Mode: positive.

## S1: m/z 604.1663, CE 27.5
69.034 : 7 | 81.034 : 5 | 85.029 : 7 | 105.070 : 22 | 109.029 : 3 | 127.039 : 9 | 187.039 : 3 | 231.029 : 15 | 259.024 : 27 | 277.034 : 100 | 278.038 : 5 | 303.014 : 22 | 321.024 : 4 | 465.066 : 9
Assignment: C28H30NO14+; most likely C28H26O14 as [M+NH4]+. No structure assigned. Likely class: Tannins. Confidence 0.94.
Peak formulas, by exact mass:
- m/z 465.066 C20H17O13+
- m/z 277.034 C13H9O7+
- m/z 259.024 C13H7O6+
- m/z 231.029 C12H7O5+
- m/z 127.039 C6H7O3+
- m/z 105.070 C8H9+
- m/z 85.029 C4H5O2+
- m/z 81.034 C5H5O+
- m/z 69.034 C4H5O+
Chance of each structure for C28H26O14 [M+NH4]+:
- O=C1OCC2OC(OCCc3ccccc3)C(O)C(O)C2OC(=O)c2cc(O)c(O)c(O)c2-c2c1cc(O)c(O)c2O (in silico) 11%
- none of these 89%

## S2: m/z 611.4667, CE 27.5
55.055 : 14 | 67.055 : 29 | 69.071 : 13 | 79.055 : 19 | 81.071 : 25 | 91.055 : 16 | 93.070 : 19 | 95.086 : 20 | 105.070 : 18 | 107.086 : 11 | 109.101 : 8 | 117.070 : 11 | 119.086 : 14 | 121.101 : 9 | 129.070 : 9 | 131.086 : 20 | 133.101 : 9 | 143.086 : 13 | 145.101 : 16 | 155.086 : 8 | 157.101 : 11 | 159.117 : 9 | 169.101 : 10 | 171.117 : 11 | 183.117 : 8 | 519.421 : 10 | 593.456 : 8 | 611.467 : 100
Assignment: The ion is C39H63O5+. Confidence 0.99.
Peak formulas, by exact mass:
- m/z 611.467 C39H63O5+ (precursor)
- m/z 593.456 C39H61O4+
- m/z 519.421 C36H55O2+
- m/z 183.117 C14H15+
- m/z 171.117 C13H15+
- m/z 169.101 C13H13+
- m/z 159.117 C12H15+
- m/z 157.101 C12H13+
- m/z 155.086 C12H11+
- m/z 145.101 C11H13+
- m/z 143.086 C11H11+
- m/z 133.101 C10H13+
- m/z 131.086 C10H11+
- m/z 129.070 C10H9+
- m/z 121.101 C9H13+
- m/z 119.086 C9H11+
- m/z 117.070 C9H9+
- m/z 109.101 C8H13+
- m/z 107.086 C8H11+
- m/z 105.070 C8H9+
- m/z 95.086 C7H11+
- m/z 93.070 C7H9+
- m/z 91.055 C7H7+
- m/z 81.071 C6H9+
- m/z 79.055 C6H7+
- m/z 69.071 C5H9+
- m/z 67.055 C5H7+
- m/z 55.055 C4H7+

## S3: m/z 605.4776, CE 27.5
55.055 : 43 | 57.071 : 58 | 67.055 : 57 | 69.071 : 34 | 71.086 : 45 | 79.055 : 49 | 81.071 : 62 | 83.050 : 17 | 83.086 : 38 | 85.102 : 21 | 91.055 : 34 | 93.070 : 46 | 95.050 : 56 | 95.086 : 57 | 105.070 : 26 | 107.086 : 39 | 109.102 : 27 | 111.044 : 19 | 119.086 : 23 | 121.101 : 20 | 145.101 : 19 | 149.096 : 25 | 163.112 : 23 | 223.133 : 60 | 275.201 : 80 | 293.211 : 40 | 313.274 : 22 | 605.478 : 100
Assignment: The ion is C37H65O6+. Confidence 0.94.
Peak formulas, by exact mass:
- m/z 605.478 C37H65O6+ (precursor)
- m/z 313.274 C19H37O3+
- m/z 293.211 C18H29O3+
- m/z 275.201 C18H27O2+
- m/z 223.133 C13H19O3+
- m/z 163.112 C11H15O+
- m/z 149.096 C10H13O+
- m/z 145.101 C11H13+
- m/z 121.101 C9H13+
- m/z 119.086 C9H11+
- m/z 111.044 C6H7O2+
- m/z 109.102 C8H13+
- m/z 107.086 C8H11+
- m/z 105.070 C8H9+
- m/z 95.086 C7H11+
- m/z 95.050 C6H7O+
- m/z 93.070 C7H9+
- m/z 91.055 C7H7+
- m/z 85.102 C6H13+
- m/z 83.086 C6H11+
- m/z 83.050 C5H7O+
- m/z 81.071 C6H9+
- m/z 79.055 C6H7+
- m/z 71.086 C5H11+
- m/z 69.071 C5H9+
- m/z 67.055 C5H7+
- m/z 57.071 C4H9+
- m/z 55.055 C4H7+

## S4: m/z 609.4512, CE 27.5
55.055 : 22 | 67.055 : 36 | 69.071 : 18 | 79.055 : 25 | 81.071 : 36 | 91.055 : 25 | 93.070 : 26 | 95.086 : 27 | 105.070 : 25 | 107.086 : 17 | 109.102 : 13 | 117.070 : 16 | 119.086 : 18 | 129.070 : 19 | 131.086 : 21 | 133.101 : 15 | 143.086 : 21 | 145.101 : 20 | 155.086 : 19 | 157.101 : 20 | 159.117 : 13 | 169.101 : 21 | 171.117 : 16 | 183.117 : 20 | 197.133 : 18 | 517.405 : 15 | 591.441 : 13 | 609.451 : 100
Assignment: The ion is C39H61O5+. Confidence 0.95.
Peak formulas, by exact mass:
- m/z 609.451 C39H61O5+ (precursor)
- m/z 591.441 C39H59O4+
- m/z 517.405 C36H53O2+
- m/z 197.133 C15H17+
- m/z 183.117 C14H15+
- m/z 171.117 C13H15+
- m/z 169.101 C13H13+
- m/z 159.117 C12H15+
- m/z 157.101 C12H13+
- m/z 155.086 C12H11+
- m/z 145.101 C11H13+
- m/z 143.086 C11H11+
- m/z 133.101 C10H13+
- m/z 131.086 C10H11+
- m/z 129.070 C10H9+
- m/z 119.086 C9H11+
- m/z 117.070 C9H9+
- m/z 109.102 C8H13+
- m/z 107.086 C8H11+
- m/z 105.070 C8H9+
- m/z 95.086 C7H11+
- m/z 93.070 C7H9+
- m/z 91.055 C7H7+
- m/z 81.071 C6H9+
- m/z 79.055 C6H7+
- m/z 69.071 C5H9+
- m/z 67.055 C5H7+
- m/z 55.055 C4H7+

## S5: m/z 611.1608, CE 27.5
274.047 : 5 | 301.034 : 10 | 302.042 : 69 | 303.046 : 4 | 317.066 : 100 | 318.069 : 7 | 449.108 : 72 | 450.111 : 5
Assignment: The ion is C27H31O16+. Likely class: Flavonoids. Confidence 1.00.
Peak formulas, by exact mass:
- m/z 449.108 C21H21O11+
- m/z 317.066 C16H13O7+
- m/z 302.042 C15H10O7+•
- m/z 301.034 C15H9O7+

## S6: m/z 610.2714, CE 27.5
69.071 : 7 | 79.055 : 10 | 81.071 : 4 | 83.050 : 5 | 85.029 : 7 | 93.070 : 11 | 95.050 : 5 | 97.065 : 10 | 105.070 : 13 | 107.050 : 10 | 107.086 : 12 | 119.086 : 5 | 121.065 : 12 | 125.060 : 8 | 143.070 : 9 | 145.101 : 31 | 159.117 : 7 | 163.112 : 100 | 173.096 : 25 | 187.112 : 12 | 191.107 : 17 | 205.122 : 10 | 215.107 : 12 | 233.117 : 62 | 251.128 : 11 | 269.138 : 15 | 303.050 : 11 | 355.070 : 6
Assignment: C26H44NO15+; most likely C26H40O15 as [M+NH4]+. No structure assigned. Confidence 0.97.
Peak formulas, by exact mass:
- m/z 303.050 C15H11O7+
- m/z 269.138 C14H21O5+
- m/z 251.128 C14H19O4+
- m/z 233.117 C14H17O3+
- m/z 215.107 C14H15O2+
- m/z 205.122 C13H17O2+
- m/z 191.107 C12H15O2+
- m/z 187.112 C13H15O+
- m/z 173.096 C12H13O+
- m/z 163.112 C11H15O+
- m/z 159.117 C12H15+
- m/z 145.101 C11H13+
- m/z 143.070 C7H11O3+
- m/z 125.060 C7H9O2+
- m/z 121.065 C8H9O+
- m/z 119.086 C9H11+
- m/z 107.086 C8H11+
- m/z 107.050 C7H7O+
- m/z 105.070 C8H9+
- m/z 97.065 C6H9O+
- m/z 95.050 C6H7O+
- m/z 93.070 C7H9+
- m/z 85.029 C4H5O2+
- m/z 83.050 C5H7O+
- m/z 81.071 C6H9+
- m/z 79.055 C6H7+
- m/z 69.071 C5H9+

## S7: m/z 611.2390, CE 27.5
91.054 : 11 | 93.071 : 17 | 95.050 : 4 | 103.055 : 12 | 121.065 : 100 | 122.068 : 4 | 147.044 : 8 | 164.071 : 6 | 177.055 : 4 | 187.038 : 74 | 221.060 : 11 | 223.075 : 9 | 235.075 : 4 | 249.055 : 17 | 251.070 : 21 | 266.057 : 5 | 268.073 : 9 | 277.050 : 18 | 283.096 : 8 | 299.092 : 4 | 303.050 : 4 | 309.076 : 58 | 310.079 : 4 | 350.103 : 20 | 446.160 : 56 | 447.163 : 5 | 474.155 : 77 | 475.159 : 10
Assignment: C35H35N2O8+; most likely C35H34N2O8 as [M+H]+. No structure assigned. Confidence 0.95.
Peak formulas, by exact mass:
- m/z 474.155 C27H24NO7+
- m/z 446.160 C26H24NO6+
- m/z 350.103 C20H16NO5+
- m/z 309.076 C18H13O5+
- m/z 303.050 C15H11O7+
- m/z 299.092 C17H15O5+
- m/z 283.096 C17H15O4+
- m/z 277.050 C17H9O4+
- m/z 251.070 C16H11O3+
- m/z 249.055 C16H9O3+
- m/z 223.075 C15H11O2+
- m/z 221.060 C15H9O2+
- m/z 187.038 C11H7O3+
- m/z 164.071 C9H10NO2+
- m/z 147.044 C9H7O2+
- m/z 121.065 C8H9O+
- m/z 103.055 C8H7+
- m/z 95.050 C6H7O+
- m/z 93.071 C7H9+
- m/z 91.054 C7H7+

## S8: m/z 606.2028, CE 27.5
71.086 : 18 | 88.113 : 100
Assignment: Unknown.

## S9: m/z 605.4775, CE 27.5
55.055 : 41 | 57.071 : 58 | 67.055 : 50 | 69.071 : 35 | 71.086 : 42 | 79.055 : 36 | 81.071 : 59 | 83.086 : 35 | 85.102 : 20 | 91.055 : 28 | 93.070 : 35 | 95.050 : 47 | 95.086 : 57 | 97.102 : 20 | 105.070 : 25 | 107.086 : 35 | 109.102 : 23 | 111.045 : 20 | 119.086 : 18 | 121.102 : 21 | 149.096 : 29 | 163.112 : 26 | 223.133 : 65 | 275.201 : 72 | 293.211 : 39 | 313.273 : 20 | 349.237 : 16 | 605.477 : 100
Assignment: The ion is C37H65O6+. Confidence 0.94.
Peak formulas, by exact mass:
- m/z 605.477 C37H65O6+ (precursor)
- m/z 349.237 C21H33O4+
- m/z 313.273 C19H37O3+
- m/z 293.211 C18H29O3+
- m/z 275.201 C18H27O2+
- m/z 223.133 C13H19O3+
- m/z 163.112 C11H15O+
- m/z 149.096 C10H13O+
- m/z 121.102 C9H13+
- m/z 119.086 C9H11+
- m/z 111.045 C6H7O2+
- m/z 109.102 C8H13+
- m/z 107.086 C8H11+
- m/z 105.070 C8H9+
- m/z 97.102 C7H13+
- m/z 95.086 C7H11+
- m/z 95.050 C6H7O+
- m/z 93.070 C7H9+
- m/z 91.055 C7H7+
- m/z 85.102 C6H13+
- m/z 83.086 C6H11+
- m/z 81.071 C6H9+
- m/z 79.055 C6H7+
- m/z 71.086 C5H11+
- m/z 69.071 C5H9+
- m/z 67.055 C5H7+
- m/z 57.071 C4H9+
- m/z 55.055 C4H7+

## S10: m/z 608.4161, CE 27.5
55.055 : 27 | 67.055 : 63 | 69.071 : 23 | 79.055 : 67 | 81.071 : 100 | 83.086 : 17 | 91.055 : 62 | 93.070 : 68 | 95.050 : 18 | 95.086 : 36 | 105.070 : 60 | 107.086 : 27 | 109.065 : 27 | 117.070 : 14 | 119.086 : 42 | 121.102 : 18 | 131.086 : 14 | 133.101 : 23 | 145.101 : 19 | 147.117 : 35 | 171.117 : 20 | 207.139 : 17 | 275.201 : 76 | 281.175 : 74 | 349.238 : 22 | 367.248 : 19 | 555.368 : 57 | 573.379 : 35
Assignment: C34H58NO8+; most likely C34H54O8 as [M+NH4]+. No structure assigned. Confidence 0.93.
Peak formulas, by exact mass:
- m/z 573.379 C34H53O7+
- m/z 555.368 C34H51O6+
- m/z 367.248 C21H35O5+
- m/z 349.238 C21H33O4+
- m/z 281.175 C16H25O4+
- m/z 275.201 C18H27O2+
- m/z 207.139 C13H19O2+
- m/z 171.117 C13H15+
- m/z 147.117 C11H15+
- m/z 145.101 C11H13+
- m/z 133.101 C10H13+
- m/z 131.086 C10H11+
- m/z 121.102 C9H13+
- m/z 119.086 C9H11+
- m/z 117.070 C9H9+
- m/z 109.065 C7H9O+
- m/z 107.086 C8H11+
- m/z 105.070 C8H9+
- m/z 95.086 C7H11+
- m/z 95.050 C6H7O+
- m/z 93.070 C7H9+
- m/z 91.055 C7H7+
- m/z 83.086 C6H11+
- m/z 81.071 C6H9+
- m/z 79.055 C6H7+
- m/z 69.071 C5H9+
- m/z 67.055 C5H7+
- m/z 55.055 C4H7+

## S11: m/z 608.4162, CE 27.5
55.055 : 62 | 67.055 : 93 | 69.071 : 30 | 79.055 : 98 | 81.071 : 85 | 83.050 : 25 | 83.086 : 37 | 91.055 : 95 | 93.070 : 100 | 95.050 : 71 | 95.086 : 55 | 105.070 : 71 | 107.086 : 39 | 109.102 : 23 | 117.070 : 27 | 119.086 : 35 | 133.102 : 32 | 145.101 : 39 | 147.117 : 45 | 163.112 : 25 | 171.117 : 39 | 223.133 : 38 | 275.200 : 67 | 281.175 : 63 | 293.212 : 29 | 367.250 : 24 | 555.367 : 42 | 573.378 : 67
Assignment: C34H58NO8+; most likely C34H54O8 as [M+NH4]+. No structure assigned. Confidence 0.92.
Peak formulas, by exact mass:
- m/z 573.378 C34H53O7+
- m/z 555.367 C34H51O6+
- m/z 367.250 C21H35O5+
- m/z 293.212 C18H29O3+
- m/z 281.175 C16H25O4+
- m/z 223.133 C13H19O3+
- m/z 171.117 C13H15+
- m/z 163.112 C11H15O+
- m/z 147.117 C11H15+
- m/z 145.101 C11H13+
- m/z 133.102 C10H13+
- m/z 119.086 C9H11+
- m/z 117.070 C9H9+
- m/z 109.102 C8H13+
- m/z 107.086 C8H11+
- m/z 105.070 C8H9+
- m/z 95.086 C7H11+
- m/z 95.050 C6H7O+
- m/z 93.070 C7H9+
- m/z 91.055 C7H7+
- m/z 83.086 C6H11+
- m/z 83.050 C5H7O+
- m/z 81.071 C6H9+
- m/z 79.055 C6H7+
- m/z 69.071 C5H9+
- m/z 67.055 C5H7+
- m/z 55.055 C4H7+

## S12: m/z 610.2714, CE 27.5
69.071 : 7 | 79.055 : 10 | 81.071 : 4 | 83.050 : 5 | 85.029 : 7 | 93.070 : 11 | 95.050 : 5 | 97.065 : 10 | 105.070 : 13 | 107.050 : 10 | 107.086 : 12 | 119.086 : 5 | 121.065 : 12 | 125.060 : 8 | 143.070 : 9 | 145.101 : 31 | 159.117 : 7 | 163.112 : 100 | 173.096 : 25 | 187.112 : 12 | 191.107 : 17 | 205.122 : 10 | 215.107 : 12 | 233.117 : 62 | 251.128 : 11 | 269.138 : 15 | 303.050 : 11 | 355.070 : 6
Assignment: C26H44NO15+; most likely C26H40O15 as [M+NH4]+. No structure assigned. Confidence 0.97.
Peak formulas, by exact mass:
- m/z 303.050 C15H11O7+
- m/z 269.138 C14H21O5+
- m/z 251.128 C14H19O4+
- m/z 233.117 C14H17O3+
- m/z 215.107 C14H15O2+
- m/z 205.122 C13H17O2+
- m/z 191.107 C12H15O2+
- m/z 187.112 C13H15O+
- m/z 173.096 C12H13O+
- m/z 163.112 C11H15O+
- m/z 159.117 C12H15+
- m/z 145.101 C11H13+
- m/z 143.070 C7H11O3+
- m/z 125.060 C7H9O2+
- m/z 121.065 C8H9O+
- m/z 119.086 C9H11+
- m/z 107.086 C8H11+
- m/z 107.050 C7H7O+
- m/z 105.070 C8H9+
- m/z 97.065 C6H9O+
- m/z 95.050 C6H7O+
- m/z 93.070 C7H9+
- m/z 85.029 C4H5O2+
- m/z 83.050 C5H7O+
- m/z 81.071 C6H9+
- m/z 79.055 C6H7+
- m/z 69.071 C5H9+

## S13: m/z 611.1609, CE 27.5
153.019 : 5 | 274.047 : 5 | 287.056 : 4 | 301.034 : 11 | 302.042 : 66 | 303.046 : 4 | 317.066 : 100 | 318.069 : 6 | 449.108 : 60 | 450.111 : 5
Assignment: The ion is C27H31O16+. Likely class: Flavonoids. Confidence 1.00.
Peak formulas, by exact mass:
- m/z 449.108 C21H21O11+
- m/z 317.066 C16H13O7+
- m/z 302.042 C15H10O7+•
- m/z 301.034 C15H9O7+
- m/z 153.019 C7H5O4+

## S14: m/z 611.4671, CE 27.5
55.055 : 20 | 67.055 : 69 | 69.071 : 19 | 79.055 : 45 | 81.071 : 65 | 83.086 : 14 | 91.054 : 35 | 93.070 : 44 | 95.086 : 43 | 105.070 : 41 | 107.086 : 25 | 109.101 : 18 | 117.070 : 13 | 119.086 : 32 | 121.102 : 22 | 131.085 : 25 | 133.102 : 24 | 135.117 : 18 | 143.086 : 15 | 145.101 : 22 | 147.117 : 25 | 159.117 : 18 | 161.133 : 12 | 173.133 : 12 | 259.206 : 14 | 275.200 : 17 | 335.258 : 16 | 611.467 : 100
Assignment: The ion is C39H63O5+. Confidence 0.99.
Peak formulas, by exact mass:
- m/z 611.467 C39H63O5+ (precursor)
- m/z 335.258 C21H35O3+
- m/z 275.200 C18H27O2+
- m/z 259.206 C18H27O+
- m/z 173.133 C13H17+
- m/z 161.133 C12H17+
- m/z 159.117 C12H15+
- m/z 147.117 C11H15+
- m/z 145.101 C11H13+
- m/z 143.086 C11H11+
- m/z 135.117 C10H15+
- m/z 133.102 C10H13+
- m/z 131.085 C10H11+
- m/z 121.102 C9H13+
- m/z 119.086 C9H11+
- m/z 117.070 C9H9+
- m/z 109.101 C8H13+
- m/z 107.086 C8H11+
- m/z 105.070 C8H9+
- m/z 95.086 C7H11+
- m/z 93.070 C7H9+
- m/z 91.054 C7H7+
- m/z 83.086 C6H11+
- m/z 81.071 C6H9+
- m/z 79.055 C6H7+
- m/z 69.071 C5H9+
- m/z 67.055 C5H7+
- m/z 55.055 C4H7+

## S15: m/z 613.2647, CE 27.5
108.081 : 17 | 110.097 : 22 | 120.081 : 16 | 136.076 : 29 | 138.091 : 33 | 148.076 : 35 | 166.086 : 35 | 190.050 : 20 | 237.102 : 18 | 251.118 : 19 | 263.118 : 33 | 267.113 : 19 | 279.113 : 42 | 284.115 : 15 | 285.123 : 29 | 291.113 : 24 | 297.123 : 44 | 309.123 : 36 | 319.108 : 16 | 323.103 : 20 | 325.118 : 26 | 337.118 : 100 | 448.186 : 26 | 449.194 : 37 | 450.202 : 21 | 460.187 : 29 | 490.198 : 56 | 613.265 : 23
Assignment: C34H37N4O7+; most likely C34H36N4O7 as [M+H]+. No structure assigned. Likely class: Tetrapyrroles and derivatives. Confidence 0.94.
Peak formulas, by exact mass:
- m/z 613.265 C34H37N4O7+ (precursor)
- m/z 490.198 C27H28N3O6+
- m/z 460.187 C26H26N3O5+
- m/z 450.202 C25H28N3O5+
- m/z 449.194 C25H27N3O5+•
- m/z 448.186 C25H26N3O5+
- m/z 337.118 C19H17N2O4+
- m/z 325.118 C18H17N2O4+
- m/z 323.103 C18H15N2O4+
- m/z 319.108 C19H15N2O3+
- m/z 309.123 C18H17N2O3+
- m/z 297.123 C17H17N2O3+
- m/z 291.113 C18H15N2O2+
- m/z 285.123 C16H17N2O3+
- m/z 284.115 C16H16N2O3+•
- m/z 279.113 C17H15N2O2+
- m/z 267.113 C16H15N2O2+
- m/z 263.118 C17H15N2O+
- m/z 251.118 C16H15N2O+
- m/z 237.102 C15H13N2O+
- m/z 190.050 C10H8NO3+
- m/z 166.086 C9H12NO2+
- m/z 148.076 C9H10NO+
- m/z 138.091 C8H12NO+
- m/z 136.076 C8H10NO+
- m/z 120.081 C8H10N+
- m/z 110.097 C7H12N+
- m/z 108.081 C7H10N+

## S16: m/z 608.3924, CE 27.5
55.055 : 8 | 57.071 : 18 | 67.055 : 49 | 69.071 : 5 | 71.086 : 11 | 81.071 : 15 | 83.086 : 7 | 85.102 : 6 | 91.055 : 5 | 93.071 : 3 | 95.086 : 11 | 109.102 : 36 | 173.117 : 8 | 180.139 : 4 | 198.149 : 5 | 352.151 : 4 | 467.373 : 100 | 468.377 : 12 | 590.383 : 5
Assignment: The ion is C30H59NO9P+. Likely class: Glycerophospholipids. Confidence 0.99.
Peak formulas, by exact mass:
- m/z 590.383 C30H57NO8P+
- m/z 467.373 C28H51O5+
- m/z 198.149 C11H20NO2+
- m/z 173.117 C9H17O3+
- m/z 109.102 C8H13+
- m/z 95.086 C7H11+
- m/z 91.055 C7H7+
- m/z 85.102 C6H13+
- m/z 83.086 C6H11+
- m/z 81.071 C6H9+
- m/z 71.086 C5H11+
- m/z 69.071 C5H9+
- m/z 67.055 C5H7+
- m/z 57.071 C4H9+
- m/z 55.055 C4H7+

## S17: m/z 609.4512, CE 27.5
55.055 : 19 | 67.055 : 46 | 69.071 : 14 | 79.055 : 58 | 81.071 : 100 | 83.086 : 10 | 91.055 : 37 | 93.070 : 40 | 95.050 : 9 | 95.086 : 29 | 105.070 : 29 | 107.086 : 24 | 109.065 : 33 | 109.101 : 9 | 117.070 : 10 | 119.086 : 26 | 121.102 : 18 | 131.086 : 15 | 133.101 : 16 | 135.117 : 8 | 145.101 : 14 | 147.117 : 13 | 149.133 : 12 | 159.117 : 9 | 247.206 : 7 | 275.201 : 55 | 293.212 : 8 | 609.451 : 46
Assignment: The ion is C39H61O5+. Confidence 0.93.
Peak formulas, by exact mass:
- m/z 609.451 C39H61O5+ (precursor)
- m/z 293.212 C18H29O3+
- m/z 275.201 C18H27O2+
- m/z 247.206 C17H27O+
- m/z 159.117 C12H15+
- m/z 149.133 C11H17+
- m/z 147.117 C11H15+
- m/z 145.101 C11H13+
- m/z 135.117 C10H15+
- m/z 133.101 C10H13+
- m/z 131.086 C10H11+
- m/z 121.102 C9H13+
- m/z 119.086 C9H11+
- m/z 117.070 C9H9+
- m/z 109.101 C8H13+
- m/z 109.065 C7H9O+
- m/z 107.086 C8H11+
- m/z 105.070 C8H9+
- m/z 95.086 C7H11+
- m/z 95.050 C6H7O+
- m/z 93.070 C7H9+
- m/z 91.055 C7H7+
- m/z 83.086 C6H11+
- m/z 81.071 C6H9+
- m/z 79.055 C6H7+
- m/z 69.071 C5H9+
- m/z 67.055 C5H7+
- m/z 55.055 C4H7+

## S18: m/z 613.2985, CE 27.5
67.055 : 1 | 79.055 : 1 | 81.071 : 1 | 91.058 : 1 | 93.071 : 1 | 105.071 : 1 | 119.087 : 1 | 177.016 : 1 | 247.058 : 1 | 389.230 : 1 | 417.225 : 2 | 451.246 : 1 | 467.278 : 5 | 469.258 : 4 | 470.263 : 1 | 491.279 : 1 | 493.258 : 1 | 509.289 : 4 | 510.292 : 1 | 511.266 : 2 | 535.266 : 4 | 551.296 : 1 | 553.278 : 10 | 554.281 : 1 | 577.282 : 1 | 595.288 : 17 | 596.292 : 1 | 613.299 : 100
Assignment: C32H46NaO10+; most likely C32H46O10 as [M+Na]+. No structure assigned. Confidence 0.98.
Peak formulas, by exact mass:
- m/z 613.299 C32H46NaO10+ (precursor)
- m/z 595.288 C32H44NaO9+
- m/z 553.278 C30H42NaO8+
- m/z 535.266 C30H40NaO7+
- m/z 511.266 C28H40NaO7+
- m/z 509.289 C29H42NaO6+
- m/z 493.258 C30H37O6+
- m/z 467.278 C27H40NaO5+
- m/z 451.246 C26H36NaO5+
- m/z 417.225 C22H34NaO6+
- m/z 389.230 C21H34NaO5+
- m/z 247.058 C11H12NaO5+
- m/z 177.016 C7H6NaO4+
- m/z 81.071 C6H9+
- m/z 67.055 C5H7+

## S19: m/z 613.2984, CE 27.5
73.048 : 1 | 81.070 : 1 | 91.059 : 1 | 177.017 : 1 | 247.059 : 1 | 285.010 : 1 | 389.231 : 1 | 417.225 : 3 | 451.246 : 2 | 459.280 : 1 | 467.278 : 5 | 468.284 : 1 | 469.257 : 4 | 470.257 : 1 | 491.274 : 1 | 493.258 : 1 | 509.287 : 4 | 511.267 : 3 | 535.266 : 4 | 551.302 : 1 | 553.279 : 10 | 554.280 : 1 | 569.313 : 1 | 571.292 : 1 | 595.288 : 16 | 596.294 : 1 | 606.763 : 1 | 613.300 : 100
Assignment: C32H46NaO10+; most likely C32H46O10 as [M+Na]+. No structure assigned. Confidence 0.98.
Peak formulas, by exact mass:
- m/z 613.300 C32H46NaO10+ (precursor)
- m/z 595.288 C32H44NaO9+
- m/z 571.292 C32H43O9+
- m/z 535.266 C30H40NaO7+
- m/z 511.267 C28H40NaO7+
- m/z 509.287 C29H42NaO6+
- m/z 469.257 C26H38NaO6+
- m/z 451.246 C26H36NaO5+
- m/z 417.225 C22H34NaO6+
- m/z 389.231 C21H34NaO5+
- m/z 177.017 C7H6NaO4+
- m/z 81.070 C6H9+

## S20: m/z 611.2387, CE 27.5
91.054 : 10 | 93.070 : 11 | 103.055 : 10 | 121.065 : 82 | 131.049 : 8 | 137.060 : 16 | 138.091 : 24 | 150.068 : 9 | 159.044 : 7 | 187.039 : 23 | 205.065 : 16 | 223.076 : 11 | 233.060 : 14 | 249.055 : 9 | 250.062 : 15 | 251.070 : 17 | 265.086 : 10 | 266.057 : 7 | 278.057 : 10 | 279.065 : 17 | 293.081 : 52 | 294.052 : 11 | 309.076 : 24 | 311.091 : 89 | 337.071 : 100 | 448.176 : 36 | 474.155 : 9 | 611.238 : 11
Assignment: C35H35N2O8+; most likely C35H34N2O8 as [M+H]+. No structure assigned. Likely class: 2-arylbenzofuran flavonoids. Confidence 0.99.
Peak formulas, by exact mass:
- m/z 611.238 C35H35N2O8+ (precursor)
- m/z 474.155 C27H24NO7+
- m/z 448.176 C26H26NO6+
- m/z 337.071 C19H13O6+
- m/z 311.091 C18H15O5+
- m/z 309.076 C18H13O5+
- m/z 294.052 C17H10O5+•
- m/z 293.081 C18H13O4+
- m/z 279.065 C17H11O4+
- m/z 278.057 C17H10O4+•
- m/z 265.086 C17H13O3+
- m/z 251.070 C16H11O3+
- m/z 250.062 C16H10O3+•
- m/z 249.055 C16H9O3+
- m/z 233.060 C16H9O2+
- m/z 223.076 C15H11O2+
- m/z 205.065 C15H9O+
- m/z 187.039 C11H7O3+
- m/z 159.044 C10H7O2+
- m/z 138.091 C8H12NO+
- m/z 137.060 C8H9O2+
- m/z 131.049 C9H7O+
- m/z 121.065 C8H9O+
- m/z 103.055 C8H7+
- m/z 93.070 C7H9+
- m/z 91.054 C7H7+
Chance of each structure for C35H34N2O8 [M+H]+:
- COc1cc(C2Oc3c(O)cc(C=CC(=O)NCCc4ccc(O)cc4)cc3C2C(=O)NCCc2ccc(O)cc2)ccc1O (in silico) 19%
- COc1cc(O)cc(C2Oc3ccc(C=CC(=O)NCCc4ccc(O)cc4)cc3OC2C(=O)NCCc2ccc(O)cc2)c1 6%
- none of these 75%

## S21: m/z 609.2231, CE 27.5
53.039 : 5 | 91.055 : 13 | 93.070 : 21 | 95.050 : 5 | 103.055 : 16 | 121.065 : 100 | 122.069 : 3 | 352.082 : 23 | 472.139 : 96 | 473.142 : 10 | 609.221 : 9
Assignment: C35H33N2O8+; most likely C35H32N2O8 as [M+H]+. No structure assigned. Likely class: Arylnaphthalene lignans. Confidence 0.94.
Peak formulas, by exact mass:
- m/z 609.221 C35H33N2O8+ (precursor)
- m/z 472.139 C27H22NO7+
- m/z 352.082 C19H14NO6+
- m/z 121.065 C8H9O+
- m/z 103.055 C8H7+
- m/z 95.050 C6H7O+
- m/z 93.070 C7H9+
- m/z 91.055 C7H7+
- m/z 53.039 C4H5+
Chance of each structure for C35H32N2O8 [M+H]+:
- COc1cc2cc(C(=O)NCCc3ccc(O)cc3)c(C(=O)NCCc3ccc(O)cc3)c(-c3ccc(O)c(O)c3)c2cc1O (in silico) 14%
- COc1cc(-c2c(C(=O)NCCc3ccc(O)cc3)c(C(=O)NCCc3ccc(O)cc3)cc3cc(O)c(O)cc23)ccc1O (in silico) 4%
- none of these 82%

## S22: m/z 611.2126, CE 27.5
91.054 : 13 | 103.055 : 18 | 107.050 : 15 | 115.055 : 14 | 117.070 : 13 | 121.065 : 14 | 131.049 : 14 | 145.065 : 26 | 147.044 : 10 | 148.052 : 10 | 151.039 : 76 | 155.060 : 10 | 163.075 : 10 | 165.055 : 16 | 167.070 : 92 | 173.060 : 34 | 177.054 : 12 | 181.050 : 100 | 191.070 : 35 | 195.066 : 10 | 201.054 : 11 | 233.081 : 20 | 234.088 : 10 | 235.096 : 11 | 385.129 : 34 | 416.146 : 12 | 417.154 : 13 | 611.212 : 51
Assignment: The ion is C32H35O12+. Likely class: Furanoid lignans. Confidence 0.95.
Peak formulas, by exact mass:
- m/z 611.212 C32H35O12+ (precursor)
- m/z 385.129 C21H21O7+
- m/z 235.096 C13H15O4+
- m/z 234.088 C13H14O4+•
- m/z 233.081 C13H13O4+
- m/z 201.054 C12H9O3+
- m/z 195.066 C10H11O4+
- m/z 191.070 C11H11O3+
- m/z 181.050 C9H9O4+
- m/z 177.054 C10H9O3+
- m/z 173.060 C11H9O2+
- m/z 167.070 C9H11O3+
- m/z 165.055 C9H9O3+
- m/z 163.075 C10H11O2+
- m/z 151.039 C8H7O3+
- m/z 147.044 C9H7O2+
- m/z 145.065 C10H9O+
- m/z 131.049 C9H7O+
- m/z 121.065 C8H9O+
- m/z 117.070 C9H9+
- m/z 115.055 C9H7+
- m/z 107.050 C7H7O+
- m/z 103.055 C8H7+
- m/z 91.054 C7H7+

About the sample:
Species named by the depositors: Persicaria chinensis
Instrument: Q Exactive
Study: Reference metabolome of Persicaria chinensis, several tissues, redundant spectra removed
